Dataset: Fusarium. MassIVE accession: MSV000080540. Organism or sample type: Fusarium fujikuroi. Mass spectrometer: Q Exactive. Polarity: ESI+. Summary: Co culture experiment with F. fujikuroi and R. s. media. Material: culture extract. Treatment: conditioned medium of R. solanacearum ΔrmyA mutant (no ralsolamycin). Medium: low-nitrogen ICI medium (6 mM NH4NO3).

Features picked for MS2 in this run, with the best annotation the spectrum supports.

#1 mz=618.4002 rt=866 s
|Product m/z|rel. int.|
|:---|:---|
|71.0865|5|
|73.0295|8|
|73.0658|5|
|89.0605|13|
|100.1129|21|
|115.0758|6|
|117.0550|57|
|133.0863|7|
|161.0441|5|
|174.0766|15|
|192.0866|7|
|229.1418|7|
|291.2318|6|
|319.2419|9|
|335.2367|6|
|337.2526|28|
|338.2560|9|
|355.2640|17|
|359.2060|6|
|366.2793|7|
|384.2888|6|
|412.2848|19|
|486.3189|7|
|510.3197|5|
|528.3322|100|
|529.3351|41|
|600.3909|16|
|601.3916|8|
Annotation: The ion is best explained as C35H56NO8+.
Peak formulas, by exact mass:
600.3909 = C35H54NO7+ loss of H2O
528.3322 = C31H46NO6+ loss of C4H10O2
412.2848 = C26H38NO3+
366.2793 = C25H36NO+
355.2640 = C24H35O2+
337.2526 = C24H33O+
335.2367 = C24H31O+
319.2419 = C24H31+
291.2318 = C19H31O2+
192.0866 = C7H14NO5+
174.0766 = C7H12NO4+
161.0441 = C6H9O5+
117.0550 = C5H9O3+
115.0758 = C6H11O2+
100.1129 = C6H14N+
73.0658 = C4H9O+
73.0295 = C3H5O2+
71.0865 = C5H11+

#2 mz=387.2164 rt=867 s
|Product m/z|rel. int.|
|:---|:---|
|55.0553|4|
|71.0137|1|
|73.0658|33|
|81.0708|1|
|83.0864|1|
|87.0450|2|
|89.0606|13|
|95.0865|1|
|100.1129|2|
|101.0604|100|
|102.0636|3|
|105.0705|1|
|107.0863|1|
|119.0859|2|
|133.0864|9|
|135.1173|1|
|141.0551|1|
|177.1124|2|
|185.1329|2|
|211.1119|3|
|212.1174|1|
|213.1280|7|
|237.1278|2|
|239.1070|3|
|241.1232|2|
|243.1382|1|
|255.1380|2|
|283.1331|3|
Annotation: Ion C23H31O5+, likely [M+H]+ of C23H30O5; structure open.
Peak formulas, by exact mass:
213.1280 = C15H17O+ loss of C8H14O4
101.0604 = C5H9O2+
73.0658 = C4H9O+

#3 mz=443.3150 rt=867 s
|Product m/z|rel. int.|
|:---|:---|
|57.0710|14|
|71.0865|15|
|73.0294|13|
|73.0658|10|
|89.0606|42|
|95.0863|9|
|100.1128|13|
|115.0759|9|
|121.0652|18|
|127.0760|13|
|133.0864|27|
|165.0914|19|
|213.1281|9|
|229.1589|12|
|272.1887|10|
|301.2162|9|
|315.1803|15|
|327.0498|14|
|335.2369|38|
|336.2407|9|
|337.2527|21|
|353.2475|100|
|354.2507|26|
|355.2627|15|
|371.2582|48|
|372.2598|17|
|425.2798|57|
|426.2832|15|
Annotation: The ion is C28H43O4+. Likely class: Steroids and steroid derivatives.
Peak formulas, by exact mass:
371.2582 = C24H35O3+ loss of C4H8O
353.2475 = C24H33O2+ loss of C4H10O2
337.2527 = C24H33O+ loss of C4H10O3
301.2162 = C20H29O2+ loss of C8H14O2
229.1589 = C16H21O+
213.1281 = C15H17O+
165.0914 = C10H13O2+
127.0760 = C7H11O2+
121.0652 = C8H9O+
115.0759 = C6H11O2+
95.0863 = C7H11+
73.0658 = C4H9O+
73.0294 = C3H5O2+
71.0865 = C5H11+
57.0710 = C4H9+

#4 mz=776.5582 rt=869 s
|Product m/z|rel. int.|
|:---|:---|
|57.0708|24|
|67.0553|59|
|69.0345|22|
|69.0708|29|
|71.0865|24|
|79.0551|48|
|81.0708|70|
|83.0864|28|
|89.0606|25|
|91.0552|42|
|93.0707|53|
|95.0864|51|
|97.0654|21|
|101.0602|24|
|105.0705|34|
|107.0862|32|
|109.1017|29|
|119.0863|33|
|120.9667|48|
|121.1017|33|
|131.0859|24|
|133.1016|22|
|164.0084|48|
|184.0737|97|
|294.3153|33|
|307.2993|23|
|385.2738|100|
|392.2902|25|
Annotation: The ion is C45H79NO7P+.
Peak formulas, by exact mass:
294.3153 = C20H40N+
184.0737 = C5H15NO4P+
133.1016 = C10H13+
131.0859 = C10H11+
121.1017 = C9H13+
119.0863 = C9H11+
109.1017 = C8H13+
107.0862 = C8H11+
105.0705 = C8H9+
101.0602 = C5H9O2+
97.0654 = C6H9O+
95.0864 = C7H11+
93.0707 = C7H9+
91.0552 = C7H7+
83.0864 = C6H11+
81.0708 = C6H9+
79.0551 = C6H7+
71.0865 = C5H11+
69.0708 = C5H9+
69.0345 = C4H5O+
67.0553 = C5H7+
57.0708 = C4H9+

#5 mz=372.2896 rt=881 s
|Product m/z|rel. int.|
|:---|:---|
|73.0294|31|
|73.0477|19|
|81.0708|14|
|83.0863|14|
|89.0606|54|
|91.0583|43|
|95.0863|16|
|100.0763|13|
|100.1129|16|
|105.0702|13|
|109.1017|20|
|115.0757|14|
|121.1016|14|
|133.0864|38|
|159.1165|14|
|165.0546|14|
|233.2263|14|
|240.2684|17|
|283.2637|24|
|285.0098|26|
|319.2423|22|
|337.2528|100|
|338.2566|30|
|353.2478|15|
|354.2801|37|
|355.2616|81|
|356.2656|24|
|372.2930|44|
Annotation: The ion is C24H38NO2+.
Peak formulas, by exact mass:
372.2930 = C24H38NO2+ (precursor)
354.2801 = C24H36NO+ loss of H2O
337.2528 = C24H33O+ loss of H2O + NH3
319.2423 = C24H31+ loss of 2 H2O + NH3
283.2637 = C18H35O2+ loss of C6H3N
240.2684 = C16H34N+ loss of C8H4O2
233.2263 = C17H29+ loss of C7H9NO2
159.1165 = C12H15+
121.1016 = C9H13+
115.0757 = C6H11O2+
109.1017 = C8H13+
105.0702 = C8H9+
95.0863 = C7H11+
83.0863 = C6H11+
81.0708 = C6H9+
73.0294 = C3H5O2+

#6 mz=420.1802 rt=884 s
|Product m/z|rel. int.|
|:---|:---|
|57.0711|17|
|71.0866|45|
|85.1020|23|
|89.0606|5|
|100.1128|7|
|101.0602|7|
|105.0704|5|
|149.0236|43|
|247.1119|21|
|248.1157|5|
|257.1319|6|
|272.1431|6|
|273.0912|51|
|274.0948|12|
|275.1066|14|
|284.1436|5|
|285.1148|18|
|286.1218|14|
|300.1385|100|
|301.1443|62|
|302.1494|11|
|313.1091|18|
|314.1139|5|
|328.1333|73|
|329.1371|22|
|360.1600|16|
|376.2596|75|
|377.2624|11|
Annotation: Ion C25H26NO5+, likely [M+H]+ of C25H25NO5; structure open.
Peak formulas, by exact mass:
360.1600 = C23H22NO3+ loss of C2H4O2
328.1333 = C22H18NO2+ loss of C3H8O3
313.1091 = C18H17O5+ loss of C7H9N
301.1443 = C18H21O4+ loss of C7H5NO
300.1385 = C21H18NO+ loss of C4H8O4
286.1218 = C17H18O4+•
285.1148 = C20H15NO+•
284.1436 = C21H18N+ loss of C4H8O5
275.1066 = C19H15O2+ loss of C6H11NO3
273.0912 = C19H13O2+ loss of C6H13NO3
247.1119 = C18H15O+ loss of C7H11NO4
149.0236 = C8H5O3+
105.0704 = C8H9+
101.0602 = C5H9O2+
100.1128 = C6H14N+
85.1020 = C6H13+
71.0866 = C5H11+
57.0711 = C4H9+

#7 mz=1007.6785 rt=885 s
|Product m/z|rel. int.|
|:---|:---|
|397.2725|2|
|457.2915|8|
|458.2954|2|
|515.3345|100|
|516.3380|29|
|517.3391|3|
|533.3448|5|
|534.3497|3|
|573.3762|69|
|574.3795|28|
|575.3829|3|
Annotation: The ion is C58H96NaO12+.
Peak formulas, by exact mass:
573.3762 = C32H54NaO7+
457.2915 = C35H37+

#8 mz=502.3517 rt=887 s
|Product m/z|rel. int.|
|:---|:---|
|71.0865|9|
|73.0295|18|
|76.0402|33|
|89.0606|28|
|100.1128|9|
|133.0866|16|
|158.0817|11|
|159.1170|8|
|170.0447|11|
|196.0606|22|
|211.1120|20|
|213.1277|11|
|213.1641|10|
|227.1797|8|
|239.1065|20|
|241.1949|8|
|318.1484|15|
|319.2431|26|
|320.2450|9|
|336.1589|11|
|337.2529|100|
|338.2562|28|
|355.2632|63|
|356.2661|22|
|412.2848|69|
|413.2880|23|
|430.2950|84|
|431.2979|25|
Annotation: The ion is C30H48NO5+.
Peak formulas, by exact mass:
430.2950 = C26H40NO4+ loss of C4H8O
412.2848 = C26H38NO3+ loss of C4H10O2
355.2632 = C24H35O2+ loss of C6H13NO3
337.2529 = C24H33O+ loss of C6H15NO4
318.1484 = C18H22O5+•
241.1949 = C18H25+
239.1065 = C16H15O2+
227.1797 = C17H23+
213.1641 = C16H21+
213.1277 = C15H17O+
211.1120 = C15H15O+
196.0606 = C9H10NO4+
170.0447 = C7H8NO4+
159.1170 = C12H15+
158.0817 = C7H12NO3+
100.1128 = C6H14N+
76.0402 = C2H6NO2+
73.0295 = C3H5O2+
71.0865 = C5H11+

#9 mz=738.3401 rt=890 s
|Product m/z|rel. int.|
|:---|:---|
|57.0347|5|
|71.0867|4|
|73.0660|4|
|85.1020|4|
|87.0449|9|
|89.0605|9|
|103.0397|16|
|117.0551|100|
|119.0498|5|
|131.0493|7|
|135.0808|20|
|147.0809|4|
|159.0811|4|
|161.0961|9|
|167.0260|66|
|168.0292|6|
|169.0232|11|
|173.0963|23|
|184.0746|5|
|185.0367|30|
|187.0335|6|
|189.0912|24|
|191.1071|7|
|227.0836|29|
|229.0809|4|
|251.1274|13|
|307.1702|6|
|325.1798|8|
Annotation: Formula only (level 4): C40H44FN7O6, [M+H]+.
Peak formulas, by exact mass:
251.1274 = C7H16FN6O3+
227.0836 = C10H12FN2O3+
191.1071 = C12H15O2+
189.0912 = C12H13O2+
185.0367 = C7H6FN2O3+
173.0963 = C12H13O+
167.0260 = C7H4FN2O2+
159.0811 = C11H11O+
135.0808 = C9H11O+
131.0493 = C9H7O+
117.0551 = C5H9O3+
103.0397 = C4H7O3+
87.0449 = C4H7O2+
85.1020 = C6H13+
73.0660 = C4H9O+
71.0867 = C5H11+

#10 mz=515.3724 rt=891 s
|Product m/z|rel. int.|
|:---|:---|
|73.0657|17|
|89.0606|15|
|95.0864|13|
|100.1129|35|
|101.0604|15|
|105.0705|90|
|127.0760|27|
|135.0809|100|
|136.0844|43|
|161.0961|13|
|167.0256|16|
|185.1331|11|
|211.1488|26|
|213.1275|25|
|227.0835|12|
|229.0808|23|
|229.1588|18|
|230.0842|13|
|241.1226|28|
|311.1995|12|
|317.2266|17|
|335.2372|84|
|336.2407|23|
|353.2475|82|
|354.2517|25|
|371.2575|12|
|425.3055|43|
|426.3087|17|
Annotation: The ion is C32H51O5+. Another ion of the same compound would help confirm this.
Peak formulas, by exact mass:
425.3055 = C28H41O3+ loss of C4H10O2
353.2475 = C24H33O2+ loss of C8H18O3
241.1226 = C16H17O2+
229.1588 = C16H21O+
213.1275 = C15H17O+
211.1488 = C16H19+
185.1331 = C14H17+
161.0961 = C11H13O+
135.0809 = C9H11O+
127.0760 = C7H11O2+
105.0705 = C8H9+
101.0604 = C5H9O2+
95.0864 = C7H11+
73.0657 = C4H9O+

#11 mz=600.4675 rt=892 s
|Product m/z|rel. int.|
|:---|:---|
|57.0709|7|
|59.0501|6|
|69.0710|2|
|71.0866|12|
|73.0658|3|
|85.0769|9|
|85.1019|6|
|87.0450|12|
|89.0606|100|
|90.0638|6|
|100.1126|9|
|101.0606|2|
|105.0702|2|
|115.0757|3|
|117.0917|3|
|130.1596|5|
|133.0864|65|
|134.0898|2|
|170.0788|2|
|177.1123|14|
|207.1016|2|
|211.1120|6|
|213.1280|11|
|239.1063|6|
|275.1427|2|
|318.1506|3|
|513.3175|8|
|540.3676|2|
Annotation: The ion is C30H66NO10+.
Peak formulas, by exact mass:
213.1280 = C15H17O+
211.1120 = C15H15O+
177.1123 = C8H17O4+
133.0864 = C6H13O3+
89.0606 = C4H9O2+
87.0450 = C4H7O2+
85.1019 = C6H13+
71.0866 = C5H11+
59.0501 = C3H7O+
57.0709 = C4H9+

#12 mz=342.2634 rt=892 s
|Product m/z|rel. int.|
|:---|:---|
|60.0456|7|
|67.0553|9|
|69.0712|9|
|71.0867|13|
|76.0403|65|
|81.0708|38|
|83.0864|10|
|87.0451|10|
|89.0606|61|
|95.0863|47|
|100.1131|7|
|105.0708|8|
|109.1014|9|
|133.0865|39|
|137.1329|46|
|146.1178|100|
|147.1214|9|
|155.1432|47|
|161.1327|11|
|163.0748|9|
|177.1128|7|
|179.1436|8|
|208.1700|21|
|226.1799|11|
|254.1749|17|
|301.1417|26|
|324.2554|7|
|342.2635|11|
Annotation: The ion is C19H36NO4+. Likely class: Carboxylic acids and derivatives.
Peak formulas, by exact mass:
342.2635 = C19H36NO4+ (precursor)
324.2554 = C19H34NO3+ loss of H2O
254.1749 = C14H24NO3+ loss of C5H12O
208.1700 = C13H22NO+ loss of C6H14O3
179.1436 = C12H19O+ loss of C7H17NO3
161.1327 = C12H17+ loss of C7H19NO4
155.1432 = C10H19O+ loss of C9H17NO3
146.1178 = C7H16NO2+ loss of C12H20O2
137.1329 = C10H17+
109.1014 = C8H13+
105.0708 = C8H9+
100.1131 = C6H14N+
95.0863 = C7H11+
87.0451 = C4H7O2+
83.0864 = C6H11+
81.0708 = C6H9+
76.0403 = C2H6NO2+
71.0867 = C5H11+
67.0553 = C5H7+

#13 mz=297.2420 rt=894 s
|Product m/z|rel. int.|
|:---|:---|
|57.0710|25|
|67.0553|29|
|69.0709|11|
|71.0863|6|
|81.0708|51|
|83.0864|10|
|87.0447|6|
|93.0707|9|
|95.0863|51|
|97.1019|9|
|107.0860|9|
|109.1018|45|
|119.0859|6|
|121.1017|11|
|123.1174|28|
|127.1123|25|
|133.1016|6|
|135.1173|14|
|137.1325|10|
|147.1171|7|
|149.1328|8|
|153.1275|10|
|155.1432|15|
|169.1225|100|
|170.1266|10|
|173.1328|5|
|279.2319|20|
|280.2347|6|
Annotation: The ion is C18H33O3+.
Peak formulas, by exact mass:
279.2319 = C18H31O2+ loss of H2O
169.1225 = C10H17O2+ loss of C8H16O
155.1432 = C10H19O+ loss of C8H14O2
153.1275 = C10H17O+ loss of C8H16O2
149.1328 = C11H17+ loss of C7H16O3
147.1171 = C11H15+ loss of C7H18O3
137.1325 = C10H17+ loss of C8H16O3
135.1173 = C10H15+ loss of C8H18O3
133.1016 = C10H13+ loss of C8H20O3
127.1123 = C8H15O+ loss of C10H18O2
123.1174 = C9H15+ loss of C9H18O3
121.1017 = C9H13+ loss of C9H20O3
119.0859 = C9H11+ loss of C9H22O3
109.1018 = C8H13+ loss of C10H20O3
107.0860 = C8H11+ loss of C10H22O3
97.1019 = C7H13+
95.0863 = C7H11+
93.0707 = C7H9+
87.0447 = C4H7O2+
83.0864 = C6H11+
81.0708 = C6H9+
71.0863 = C5H11+
69.0709 = C5H9+
67.0553 = C5H7+
57.0710 = C4H9+

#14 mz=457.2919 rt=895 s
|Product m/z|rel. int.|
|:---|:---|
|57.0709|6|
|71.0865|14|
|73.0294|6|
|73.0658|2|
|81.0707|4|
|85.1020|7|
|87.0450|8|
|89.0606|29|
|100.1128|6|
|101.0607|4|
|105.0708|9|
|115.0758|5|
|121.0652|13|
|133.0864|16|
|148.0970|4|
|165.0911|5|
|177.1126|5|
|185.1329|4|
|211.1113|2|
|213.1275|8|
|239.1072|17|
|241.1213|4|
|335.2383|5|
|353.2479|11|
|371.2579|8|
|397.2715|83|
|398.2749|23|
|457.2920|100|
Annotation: Ion C26H42NaO5+, likely [M+Na]+ of C26H42O5; structure open.
Peak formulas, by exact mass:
457.2920 = C26H42NaO5+ (precursor)
397.2715 = C24H38NaO3+ loss of C2H4O2
335.2383 = C24H31O+ loss of C2H11NaO4
241.1213 = C14H18NaO2+
239.1072 = C16H15O2+
213.1275 = C15H17O+
185.1329 = C14H17+
165.0911 = C10H13O2+
121.0652 = C8H9O+
115.0758 = C6H11O2+
105.0708 = C8H9+
101.0607 = C5H9O2+
87.0450 = C4H7O2+
85.1020 = C6H13+
81.0707 = C6H9+
73.0294 = C3H5O2+
71.0865 = C5H11+
57.0709 = C4H9+

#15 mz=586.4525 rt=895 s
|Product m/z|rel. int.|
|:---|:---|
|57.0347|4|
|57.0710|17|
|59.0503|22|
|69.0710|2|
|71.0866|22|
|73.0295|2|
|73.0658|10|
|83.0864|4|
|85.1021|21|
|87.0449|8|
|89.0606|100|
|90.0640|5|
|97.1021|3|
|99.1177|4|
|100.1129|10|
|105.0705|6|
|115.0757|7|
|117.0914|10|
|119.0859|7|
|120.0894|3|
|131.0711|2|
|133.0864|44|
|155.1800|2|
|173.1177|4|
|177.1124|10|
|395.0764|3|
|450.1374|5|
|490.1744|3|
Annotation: The ion is C29H64NO10+.
Peak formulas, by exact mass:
177.1124 = C8H17O4+
133.0864 = C6H13O3+
119.0859 = C9H11+
117.0914 = C6H13O2+
115.0757 = C6H11O2+
105.0705 = C8H9+
89.0606 = C4H9O2+
87.0449 = C4H7O2+
85.1021 = C6H13+
73.0658 = C4H9O+
71.0866 = C5H11+
59.0503 = C3H7O+
57.0710 = C4H9+

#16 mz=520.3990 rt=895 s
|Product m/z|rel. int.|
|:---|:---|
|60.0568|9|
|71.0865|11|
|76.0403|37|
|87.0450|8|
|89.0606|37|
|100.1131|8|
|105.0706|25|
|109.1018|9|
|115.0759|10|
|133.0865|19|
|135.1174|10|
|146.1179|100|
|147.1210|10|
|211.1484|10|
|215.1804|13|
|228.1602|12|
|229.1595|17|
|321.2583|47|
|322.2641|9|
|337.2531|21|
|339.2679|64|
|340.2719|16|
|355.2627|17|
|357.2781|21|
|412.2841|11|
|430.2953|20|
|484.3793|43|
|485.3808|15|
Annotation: Ion C31H54NO5+, likely [M+H]+ of C31H53NO5; structure open.
Peak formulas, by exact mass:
484.3793 = C31H50NO3+ loss of 2 H2O
229.1595 = C16H21O+
228.1602 = C12H22NO3+
215.1804 = C16H23+
211.1484 = C16H19+
146.1179 = C7H16NO2+
135.1174 = C10H15+
115.0759 = C6H11O2+
109.1018 = C8H13+
105.0706 = C8H9+
100.1131 = C6H14N+
87.0450 = C4H7O2+
76.0403 = C2H6NO2+
71.0865 = C5H11+

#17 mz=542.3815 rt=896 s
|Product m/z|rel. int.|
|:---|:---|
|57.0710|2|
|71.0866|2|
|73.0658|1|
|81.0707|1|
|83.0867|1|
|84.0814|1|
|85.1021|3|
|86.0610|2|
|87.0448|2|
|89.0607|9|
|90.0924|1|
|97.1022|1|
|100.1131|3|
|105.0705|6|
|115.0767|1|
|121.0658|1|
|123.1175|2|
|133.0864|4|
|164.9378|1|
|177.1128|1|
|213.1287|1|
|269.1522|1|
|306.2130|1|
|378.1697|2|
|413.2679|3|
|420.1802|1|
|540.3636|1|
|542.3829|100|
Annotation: Ion C31H53NNaO5+, likely [M+Na]+ of C31H53NO5; structure open. Likely class: Steroids and steroid derivatives. Another ion of the same compound would help confirm this.
Peak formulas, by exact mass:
542.3829 = C31H53NNaO5+ (precursor)
413.2679 = C24H38NaO4+ loss of C7H15NO
269.1522 = C16H22NaO2+
213.1287 = C15H17O+
123.1175 = C9H15+
121.0658 = C8H9O+
115.0767 = C6H11O2+
105.0705 = C8H9+
100.1131 = C6H14N+
97.1022 = C7H13+
90.0924 = C4H12NO+
87.0448 = C4H7O2+
86.0610 = C4H8NO+
85.1021 = C6H13+
84.0814 = C5H10N+
83.0867 = C6H11+
81.0707 = C6H9+
73.0658 = C4H9O+
71.0866 = C5H11+
57.0710 = C4H9+

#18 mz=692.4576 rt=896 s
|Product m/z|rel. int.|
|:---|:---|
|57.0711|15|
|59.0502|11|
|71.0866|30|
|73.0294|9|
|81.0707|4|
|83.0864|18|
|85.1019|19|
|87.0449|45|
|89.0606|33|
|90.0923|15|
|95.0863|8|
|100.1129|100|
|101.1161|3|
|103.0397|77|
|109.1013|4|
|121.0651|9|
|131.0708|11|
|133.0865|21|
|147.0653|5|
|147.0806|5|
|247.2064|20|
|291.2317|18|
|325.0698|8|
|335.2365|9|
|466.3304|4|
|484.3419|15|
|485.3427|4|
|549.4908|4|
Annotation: The ion is C35H66NO12+. Likely class: Phenol ethers.
Peak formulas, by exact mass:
484.3419 = C27H48O7+•
291.2317 = C19H31O2+
247.2064 = C17H27O+
147.0806 = C10H11O+
147.0653 = C6H11O4+
133.0865 = C6H13O3+
131.0708 = C6H11O3+
121.0651 = C8H9O+
103.0397 = C4H7O3+
95.0863 = C7H11+
89.0606 = C4H9O2+
87.0449 = C4H7O2+
85.1019 = C6H13+
83.0864 = C6H11+
81.0707 = C6H9+
73.0294 = C3H5O2+
71.0866 = C5H11+
59.0502 = C3H7O+
57.0711 = C4H9+

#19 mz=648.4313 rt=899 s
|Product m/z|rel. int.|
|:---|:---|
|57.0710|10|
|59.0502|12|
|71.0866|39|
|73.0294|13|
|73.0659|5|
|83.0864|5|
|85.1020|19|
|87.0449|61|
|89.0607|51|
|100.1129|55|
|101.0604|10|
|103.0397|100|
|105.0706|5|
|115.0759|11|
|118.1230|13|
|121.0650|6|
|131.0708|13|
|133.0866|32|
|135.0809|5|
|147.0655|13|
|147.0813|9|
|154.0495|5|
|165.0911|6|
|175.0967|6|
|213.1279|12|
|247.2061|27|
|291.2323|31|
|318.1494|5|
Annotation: The ion is C33H62NO11+.
Peak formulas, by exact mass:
318.1494 = C21H20NO2+
291.2323 = C19H31O2+
247.2061 = C17H27O+
213.1279 = C15H17O+
175.0967 = C8H15O4+
165.0911 = C10H13O2+
154.0495 = C7H8NO3+
147.0813 = C10H11O+
147.0655 = C6H11O4+
135.0809 = C9H11O+
133.0866 = C6H13O3+
131.0708 = C6H11O3+
121.0650 = C8H9O+
115.0759 = C6H11O2+
105.0706 = C8H9+
103.0397 = C4H7O3+
101.0604 = C5H9O2+
89.0607 = C4H9O2+
87.0449 = C4H7O2+
85.1020 = C6H13+
83.0864 = C6H11+
73.0659 = C4H9O+
73.0294 = C3H5O2+
71.0866 = C5H11+
59.0502 = C3H7O+
57.0710 = C4H9+

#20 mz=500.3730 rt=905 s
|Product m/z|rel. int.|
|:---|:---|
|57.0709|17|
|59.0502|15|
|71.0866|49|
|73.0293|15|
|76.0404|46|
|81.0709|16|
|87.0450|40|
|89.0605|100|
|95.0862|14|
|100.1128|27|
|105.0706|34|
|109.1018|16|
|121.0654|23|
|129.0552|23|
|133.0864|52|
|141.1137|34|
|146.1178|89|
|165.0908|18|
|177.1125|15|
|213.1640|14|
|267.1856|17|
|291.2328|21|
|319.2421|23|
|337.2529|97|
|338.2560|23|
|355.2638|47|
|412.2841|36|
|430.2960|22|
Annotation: The ion is C31H50NO4+. Another ion of the same compound would help confirm this.
Peak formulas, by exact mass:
430.2960 = C26H40NO4+ loss of C5H10
355.2638 = C24H35O2+ loss of C7H15NO2
337.2529 = C24H33O+ loss of C7H17NO3
291.2328 = C19H31O2+
213.1640 = C16H21+
165.0908 = C10H13O2+
146.1178 = C7H16NO2+
129.0552 = C6H9O3+
121.0654 = C8H9O+
109.1018 = C8H13+
105.0706 = C8H9+
100.1128 = C6H14N+
95.0862 = C7H11+
87.0450 = C4H7O2+
81.0709 = C6H9+
76.0404 = C2H6NO2+
73.0293 = C3H5O2+
71.0866 = C5H11+
59.0502 = C3H7O+
57.0709 = C4H9+

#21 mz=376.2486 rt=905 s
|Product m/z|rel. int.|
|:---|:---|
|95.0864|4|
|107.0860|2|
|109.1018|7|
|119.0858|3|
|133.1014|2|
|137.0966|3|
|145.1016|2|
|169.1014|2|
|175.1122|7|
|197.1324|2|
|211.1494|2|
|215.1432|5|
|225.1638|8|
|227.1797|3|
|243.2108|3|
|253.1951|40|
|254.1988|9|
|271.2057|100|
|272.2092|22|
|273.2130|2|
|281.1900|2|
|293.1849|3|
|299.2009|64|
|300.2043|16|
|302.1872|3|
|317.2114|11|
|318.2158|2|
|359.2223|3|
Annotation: Ion C22H34NO4+, likely [M+NH4]+ of C22H30O4; structure open.
Peak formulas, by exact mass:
317.2114 = C20H29O3+ loss of C2H5NO
299.2009 = C20H27O2+ loss of C2H7NO2
271.2057 = C19H27O+ loss of C3H7NO3
253.1951 = C19H25+ loss of C3H9NO4
225.1638 = C17H21+ loss of C5H13NO4
215.1432 = C15H19O+ loss of C7H15NO3
175.1122 = C12H15O+
109.1018 = C8H13+
95.0864 = C7H11+

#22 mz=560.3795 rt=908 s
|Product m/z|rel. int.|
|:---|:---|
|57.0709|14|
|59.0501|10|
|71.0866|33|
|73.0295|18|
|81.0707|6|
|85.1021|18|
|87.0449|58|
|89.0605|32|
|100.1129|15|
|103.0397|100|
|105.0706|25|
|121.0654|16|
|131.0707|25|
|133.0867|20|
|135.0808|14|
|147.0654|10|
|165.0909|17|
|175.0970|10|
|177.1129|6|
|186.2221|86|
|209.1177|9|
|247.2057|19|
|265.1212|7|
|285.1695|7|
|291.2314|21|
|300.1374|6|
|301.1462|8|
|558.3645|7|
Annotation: The ion is C29H54NO9+.
Peak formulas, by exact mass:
285.1695 = C15H25O5+
247.2057 = C17H27O+
209.1177 = C12H17O3+
186.2221 = C12H28N+
177.1129 = C8H17O4+
175.0970 = C8H15O4+
165.0909 = C10H13O2+
147.0654 = C6H11O4+
135.0808 = C9H11O+
133.0867 = C6H13O3+
131.0707 = C6H11O3+
121.0654 = C8H9O+
105.0706 = C8H9+
103.0397 = C4H7O3+
89.0605 = C4H9O2+
87.0449 = C4H7O2+
85.1021 = C6H13+
81.0707 = C6H9+
73.0295 = C3H5O2+
71.0866 = C5H11+
59.0501 = C3H7O+
57.0709 = C4H9+
